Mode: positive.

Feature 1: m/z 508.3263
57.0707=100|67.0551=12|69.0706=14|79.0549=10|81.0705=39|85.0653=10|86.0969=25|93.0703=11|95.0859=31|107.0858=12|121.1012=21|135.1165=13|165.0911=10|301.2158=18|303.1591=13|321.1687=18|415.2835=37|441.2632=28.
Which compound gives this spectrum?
Ion formula C28H46NO7+; adduct and structure open. Estimated probability 0.95. CE 27.5.
Peak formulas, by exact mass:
441.2632 C27H37O5+ (loss of CH9NO2)
415.2835 C26H39O4+ (loss of C2H7NO3)
303.1591 C18H23O4+
301.2158 C20H29O2+
165.0911 C10H13O2+
135.1165 C10H15+
121.1012 C9H13+
107.0858 C8H11+
95.0859 C7H11+
93.0703 C7H9+
85.0653 C5H9O+
81.0705 C6H9+
79.0549 C6H7+
69.0706 C5H9+
67.0551 C5H7+
57.0707 C4H9+

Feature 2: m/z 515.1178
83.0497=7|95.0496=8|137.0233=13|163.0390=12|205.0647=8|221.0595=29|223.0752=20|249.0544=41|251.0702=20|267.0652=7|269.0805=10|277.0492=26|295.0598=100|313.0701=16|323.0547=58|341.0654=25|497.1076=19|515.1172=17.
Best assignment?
Ion formula C25H23O12+; adduct and structure open. Estimated probability 1.00. CE 27.5.
Peak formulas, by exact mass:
515.1172 C25H23O12+ precursor
497.1076 C25H21O11+ (loss of H2O)
341.0654 C18H13O7+
323.0547 C18H11O6+
313.0701 C17H13O6+
295.0598 C17H11O5+
277.0492 C17H9O4+
269.0805 C16H13O4+
267.0652 C16H11O4+
251.0702 C16H11O3+
249.0544 C16H9O3+
223.0752 C15H11O2+
221.0595 C15H9O2+
205.0647 C15H9O+
163.0390 C9H7O3+
137.0233 C7H5O3+
95.0496 C6H7O+
83.0497 C5H7O+

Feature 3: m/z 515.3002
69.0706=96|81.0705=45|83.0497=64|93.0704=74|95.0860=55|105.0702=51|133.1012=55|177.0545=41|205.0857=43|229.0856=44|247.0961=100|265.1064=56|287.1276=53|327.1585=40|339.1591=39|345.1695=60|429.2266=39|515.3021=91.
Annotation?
Ion formula C30H43O7+; adduct and structure open. Estimated probability 0.99. CE 27.5.
Peak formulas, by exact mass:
515.3021 C30H43O7+ precursor
429.2266 C25H33O6+ (loss of C5H10O)
345.1695 C20H25O5+
339.1591 C21H23O4+
327.1585 C20H23O4+
287.1276 C17H19O4+
265.1064 C14H17O5+
247.0961 C14H15O4+
229.0856 C14H13O3+
205.0857 C12H13O3+
177.0545 C10H9O3+
133.1012 C10H13+
105.0702 C8H9+
95.0860 C7H11+
93.0704 C7H9+
83.0497 C5H7O+
81.0705 C6H9+
69.0706 C5H9+

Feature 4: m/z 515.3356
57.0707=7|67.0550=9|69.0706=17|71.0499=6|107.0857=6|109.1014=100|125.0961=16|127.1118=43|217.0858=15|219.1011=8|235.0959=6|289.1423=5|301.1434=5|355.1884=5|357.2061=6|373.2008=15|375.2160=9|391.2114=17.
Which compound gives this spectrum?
Ion formula C31H47O6+; adduct and structure open. Estimated probability 0.98. CE 27.5.
Peak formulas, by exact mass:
391.2114 C22H31O6+
375.2160 C22H31O5+
373.2008 C22H29O5+
357.2061 C22H29O4+
301.1434 C18H21O4+
235.0959 C13H15O4+
219.1011 C13H15O3+
217.0858 C13H13O3+
127.1118 C8H15O+
125.0961 C8H13O+
109.1014 C8H13+
107.0857 C8H11+
71.0499 C4H7O+
69.0706 C5H9+
67.0550 C5H7+
57.0707 C4H9+

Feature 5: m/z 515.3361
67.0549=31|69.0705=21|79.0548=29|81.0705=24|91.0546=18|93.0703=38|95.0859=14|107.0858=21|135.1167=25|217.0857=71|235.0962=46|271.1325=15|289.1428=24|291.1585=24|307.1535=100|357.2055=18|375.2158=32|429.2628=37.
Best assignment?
Ion formula C31H47O6+; adduct and structure open. Class: Prenol lipids. Estimated probability 0.99. CE 27.5.
Peak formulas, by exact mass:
429.2628 C26H37O5+ (loss of C5H10O)
375.2158 C22H31O5+
357.2055 C22H29O4+
307.1535 C17H23O5+
291.1585 C17H23O4+
289.1428 C17H21O4+
271.1325 C17H19O3+
235.0962 C13H15O4+
217.0857 C13H13O3+
135.1167 C10H15+
107.0858 C8H11+
95.0859 C7H11+
93.0703 C7H9+
91.0546 C7H7+
81.0705 C6H9+
79.0548 C6H7+
69.0705 C5H9+
67.0549 C5H7+

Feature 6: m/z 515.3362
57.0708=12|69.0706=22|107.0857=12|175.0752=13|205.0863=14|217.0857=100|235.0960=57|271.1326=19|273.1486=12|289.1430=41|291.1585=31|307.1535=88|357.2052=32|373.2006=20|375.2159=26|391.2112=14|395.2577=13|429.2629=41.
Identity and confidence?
Ion formula C31H47O6+; adduct and structure open. Class: Prenol lipids. Estimated probability 0.99. CE 27.5.
Peak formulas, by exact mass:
429.2629 C26H37O5+ (loss of C5H10O)
395.2577 C26H35O3+
391.2112 C22H31O6+
375.2159 C22H31O5+
373.2006 C22H29O5+
357.2052 C22H29O4+
307.1535 C17H23O5+
291.1585 C17H23O4+
289.1430 C17H21O4+
273.1486 C17H21O3+
271.1326 C17H19O3+
235.0960 C13H15O4+
217.0857 C13H13O3+
205.0863 C12H13O3+
175.0752 C11H11O2+
107.0857 C8H11+
69.0706 C5H9+
57.0708 C4H9+

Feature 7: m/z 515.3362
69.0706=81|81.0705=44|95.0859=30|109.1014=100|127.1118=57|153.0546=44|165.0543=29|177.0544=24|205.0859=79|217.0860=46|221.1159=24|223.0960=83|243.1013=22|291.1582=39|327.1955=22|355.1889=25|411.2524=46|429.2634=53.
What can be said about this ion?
Ion formula C31H47O6+; adduct and structure open. Estimated probability 0.97. CE 27.5.
Peak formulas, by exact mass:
429.2634 C26H37O5+ (loss of C5H10O)
411.2524 C26H35O4+
327.1955 C21H27O3+
243.1013 C15H15O3+
223.0960 C12H15O4+
217.0860 C13H13O3+
205.0859 C12H13O3+
177.0544 C10H9O3+
165.0543 C9H9O3+
153.0546 C8H9O3+
127.1118 C8H15O+
109.1014 C8H13+
95.0859 C7H11+
81.0705 C6H9+
69.0706 C5H9+

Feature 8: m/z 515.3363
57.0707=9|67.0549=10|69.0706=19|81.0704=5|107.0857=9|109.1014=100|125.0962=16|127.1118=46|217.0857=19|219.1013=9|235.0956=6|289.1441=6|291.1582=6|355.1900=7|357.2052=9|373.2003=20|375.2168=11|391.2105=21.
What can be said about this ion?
Ion formula C31H47O6+; adduct and structure open. Estimated probability 0.98. CE 27.5.
Peak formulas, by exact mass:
391.2105 C22H31O6+
375.2168 C22H31O5+
373.2003 C22H29O5+
357.2052 C22H29O4+
355.1900 C22H27O4+
289.1441 C17H21O4+
219.1013 C13H15O3+
217.0857 C13H13O3+
127.1118 C8H15O+
125.0962 C8H13O+
109.1014 C8H13+
107.0857 C8H11+
81.0704 C6H9+
69.0706 C5H9+
67.0549 C5H7+
57.0707 C4H9+

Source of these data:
Organism listed for the study: Hypericum longistylum
Mass spectrometer: Q Exactive
Title: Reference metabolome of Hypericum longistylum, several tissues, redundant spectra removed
